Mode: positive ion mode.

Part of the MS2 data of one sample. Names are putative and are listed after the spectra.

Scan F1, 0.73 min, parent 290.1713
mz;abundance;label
69.045;15;C3H5N2+
70.065;21;C4H8N+
74.060;37;C3H8NO+
84.081;10;C5H10N+
86.060;49;C4H8NO+
86.097;70;C5H12N+
96.044;11;C5H6NO+
113.071;49;C5H9N2O+
116.071;11;C5H10NO2+
126.055;11;C6H8NO2+
131.082;100;C5H11N2O2+
132.102;49;C6H14NO2+
159.076;67;C6H11N2O3+
210.113;15;C11H16NO3+ (CH8N2O2 lost)
226.071;13;
250.880;21;
268.891;42;
272.161;20;C12H22N3O4+ (H2O lost)
Scan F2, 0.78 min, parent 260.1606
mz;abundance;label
70.065;19;C4H8N+
74.097;17;C4H12N+
81.034;9;C5H5O+
84.045;13;C4H6NO+
84.081;10;C5H10N+
86.097;100;C5H12N+
98.984;8;
101.071;96;C4H9N2O+
109.029;7;C6H5O2+
120.081;11;C8H10N+
129.066;41;C5H9N2O2+
129.103;8;C6H13N2O+
132.102;82;C6H14NO2+
197.129;20;C10H17N2O2+ (CH5NO2 lost)
198.113;27;C10H16NO3+ (CH6N2O lost)
216.123;14;C10H18NO4+ (CH4N2 lost)
233.093;8;
243.134;12;C11H19N2O4+ (NH3 lost)
Scan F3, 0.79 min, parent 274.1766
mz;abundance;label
72.081;41;C4H10N+
118.086;12;C5H12NO2+
129.103;100;C6H13N2O+
130.106;8;
157.097;22;C7H13N2O2+
Scan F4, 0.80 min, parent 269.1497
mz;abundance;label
70.065;26;C4H8N+
72.081;13;C4H10N+
84.081;30;C5H10N+
101.060;14;C5H9O2+
115.039;14;C5H7O3+
127.039;15;C6H7O3+
134.097;16;C9H12N+
139.039;14;C7H7O3+
148.113;20;C10H14N+
152.082;29;
169.097;15;C8H13N2O2+
178.086;12;C10H12NO2+ (C3H9NO2 lost)
180.102;100;C10H14NO2+ (C3H7NO2 lost)
211.144;31;C11H19N2O2+ (C2H2O2 lost)
233.128;15;C13H17N2O2+ (2 H2O lost)
251.139;60;C13H19N2O3+ (H2O lost)
253.118;12;C12H17N2O4+ (CH4 lost)
269.150;100;C13H21N2O4+ (precursor)
Scan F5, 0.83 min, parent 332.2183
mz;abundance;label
70.066;7;C4H8N+
72.081;70;C4H10N+
84.045;5;C4H6NO+
84.081;12;C5H10N+
86.096;100;C5H12N+
87.100;8;
116.071;12;C5H10NO2+
120.066;5;C4H10NO3+
129.103;5;C6H13N2O+
130.087;6;C6H12NO2+
149.060;7;C9H9O2+
185.165;62;C10H21N2O+
186.124;15;C8H16N3O2+
201.124;5;C9H17N2O3+
213.160;24;C11H21N2O2+
215.140;6;C10H19N2O3+
233.150;6;C10H21N2O4+ (C5H9NO lost)
268.892;7;
Scan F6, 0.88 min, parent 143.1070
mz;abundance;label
55.055;15;C4H7+ (C4H8O2 lost)
57.070;13;C4H9+ (C4H6O2 lost)
67.055;5;C5H7+ (C3H8O2 lost)
69.034;9;C4H5O+ (C4H10O lost)
71.049;100;C4H7O+ (C4H8O lost)
72.053;5;
73.065;14;C4H9O+ (C4H6O lost)
79.054;5;C6H7+ (C2H8O2 lost)
81.070;6;C6H9+ (C2H6O2 lost)
83.049;11;C5H7O+ (C3H8O lost)
83.086;13;C6H11+ (C2H4O2 lost)
84.960;9;
85.065;54;C5H9O+ (C3H6O lost)
97.101;24;C7H13+ (CH2O2 lost)
107.086;64;C8H11+ (2 H2O lost)
108.089;6;
125.096;42;C8H13O+ (H2O lost)
143.107;17;C8H15O2+ (precursor)
Scan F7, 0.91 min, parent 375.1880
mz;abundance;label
84.044;42;C4H6NO+
84.081;15;C5H10N+
86.097;100;C5H12N+
87.055;22;C3H7N2O+
102.055;51;C4H8NO2+
116.071;12;C5H10NO2+
129.102;13;C6H13N2O+
132.102;51;C6H14NO2+
181.061;35;C8H9N2O3+
197.129;15;C10H17N2O2+
199.072;19;C8H11N2O4+
216.098;28;C8H14N3O4+
217.082;19;C8H13N2O5+
226.083;23;C9H12N3O4+
227.066;15;C9H11N2O5+
244.093;25;C9H14N3O5+
245.077;15;C9H13N2O6+
294.145;17;C14H20N3O4+ (CH7NO3 lost)
Scan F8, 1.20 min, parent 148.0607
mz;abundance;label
56.050;4;C3H6N+ (C2H4O4 lost)
84.045;100;C4H6NO+ (CH2O2 + H2O lost)
85.048;4;
102.055;31;C4H8NO2+ (CH2O2 lost)
105.034;6;
130.050;30;C5H8NO3+ (H2O lost)
130.967;4;
132.045;12;
148.061;9;C5H10NO4+ (precursor)
Scan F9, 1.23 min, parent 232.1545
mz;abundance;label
70.065;6;C4H8N+
72.081;100;C4H10N+
73.084;7;
74.060;6;C3H8NO+
76.040;14;C2H6NO2+
81.034;6;C5H5O+
86.097;15;C5H12N+
109.065;6;C7H9O+
115.087;12;
130.065;23;C9H8N+
132.102;7;C6H14NO2+
137.060;6;C8H9O2+ (C3H13NO2 lost)
162.103;14;
186.056;6;
187.009;14;
191.935;6;
197.081;6;
210.024;25;
Scan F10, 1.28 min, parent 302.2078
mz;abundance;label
70.065;4;C4H8N+
72.081;7;C4H10N+
84.044;4;C4H6NO+
84.081;4;C5H10N+
86.096;100;C5H12N+
87.100;6;
116.071;5;C5H10NO2+
129.103;4;C6H13N2O+
189.124;15;C8H17N2O3+
199.181;38;C11H23N2O+
227.176;16;C12H23N2O2+ (C2H5NO2 lost)
285.124;4;
Scan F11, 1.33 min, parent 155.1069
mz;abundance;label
67.055;21;C5H7+ (C4H8O2 lost)
69.070;19;C5H9+ (C4H6O2 lost)
71.049;7;C4H7O+ (C5H8O lost)
72.937;8;
79.021;40;
85.065;7;C5H9O+ (C4H6O lost)
93.070;12;C7H9+ (C2H6O2 lost)
95.049;23;C6H7O+ (C3H8O lost)
95.086;20;C7H11+ (C2H4O2 lost)
97.065;100;C6H9O+ (C3H6O lost)
99.044;21;C5H7O2+ (C4H8 lost)
109.065;8;C7H9O+ (C2H6O lost)
109.101;7;C8H13+ (CH2O2 lost)
111.081;18;C7H11O+ (C2H4O lost)
113.964;17;
137.096;8;C9H13O+ (H2O lost)
139.076;7;C8H11O2+ (CH4 lost)
155.107;39;C9H15O2+ (precursor)
Scan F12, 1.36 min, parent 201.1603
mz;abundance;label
72.045;5;C3H6NO+
86.096;78;C5H12N+
87.100;4;
128.107;65;C7H14NO+ (C3H7NO lost)
129.111;5;
142.123;28;C8H16NO+ (*CCCCCNC(=O)CC)
145.134;100;C7H17N2O+ (*NCCCCCNC(C)=O)
146.137;8;
159.149;27;C8H19N2O+ (C2H2O lost)
201.160;33;C10H21N2O2+ (precursor)

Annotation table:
F1 (290.1713): Ion C12H24N3O5+, likely [M+H]+ of C12H23N3O5; structure open. Estimated probability 0.96.
F2 (260.1606): Ion C11H22N3O4+, likely [M+H]+ of C11H21N3O4; structure open. Class: Carboxylic acids and derivatives.
F3 (274.1766): Ion C12H24N3O4+, likely [M+H]+ of C12H23N3O4; structure open. Estimated probability 1.00.
Candidates for C12H23N3O4 [M+H]+, with the chance of each: Gly-Val-Val, CC(C)C(NC(=O)C(NC(=O)CN)C(C)C)C(=O)O 0.45; Val-Gly-Val, CC(C)C(N)C(=O)NCC(=O)NC(C(=O)O)C(C)C 0.05; something else 0.50
F4 (269.1497): Tentative composition C13H21N2O4+. Estimated probability 0.78.
F5 (332.2183): Ion C15H30N3O5+, likely [M+H]+ of C15H29N3O5; structure open.
Candidates for C15H29N3O5 [M+H]+, with the chance of each: Leu-Val-Thr, CC(C)CC(N)C(=O)NC(C(=O)NC(C(=O)O)C(C)O)C(C)C 0.09; Ile-Val-Thr, CCC(C)C(N)C(=O)NC(C(=O)NC(C(=O)O)C(C)O)C(C)C 0.03; something else 0.88
F6 (143.1070): The ion is C8H15O2+. Estimated probability 1.00.
F7 (375.1880): Ion C15H27N4O7+, likely [M+H]+ of C15H26N4O7; structure open. Estimated probability 0.99.
Candidates for C15H26N4O7 [M+H]+, with the chance of each: Asn-Glu-Ile, CCC(C)C(NC(=O)C(CCC(=O)O)NC(=O)C(N)CC(N)=O)C(=O)O 0.09; Asn-Glu-Leu, CC(C)CC(NC(=O)C(CCC(=O)O)NC(=O)C(N)CC(N)=O)C(=O)O 0.06; something else 0.85
F8 (148.0607): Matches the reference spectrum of glutamic acid. Formula C5H9NO4, ion [M+H]+, structure C(=O)(O)CCC(N)C(=O)O. Belongs to Organic acids and derivatives > Carboxylic acids and derivatives.
F9 (232.1545): The ion is C11H22NO4+. Class: Carboxylic acids and derivatives.
F10 (302.2078): Ion C14H28N3O4+, likely [M+H]+ of C14H27N3O4; structure open. Estimated probability 0.94.
F11 (155.1069): Ion C9H15O2+, likely [M+H]+ of C9H14O2; structure open.
F12 (201.1603): Level 2: C10H20N2O2 | [M+H]+ | C(CCCCNC(=O)CC)NC(C)=O
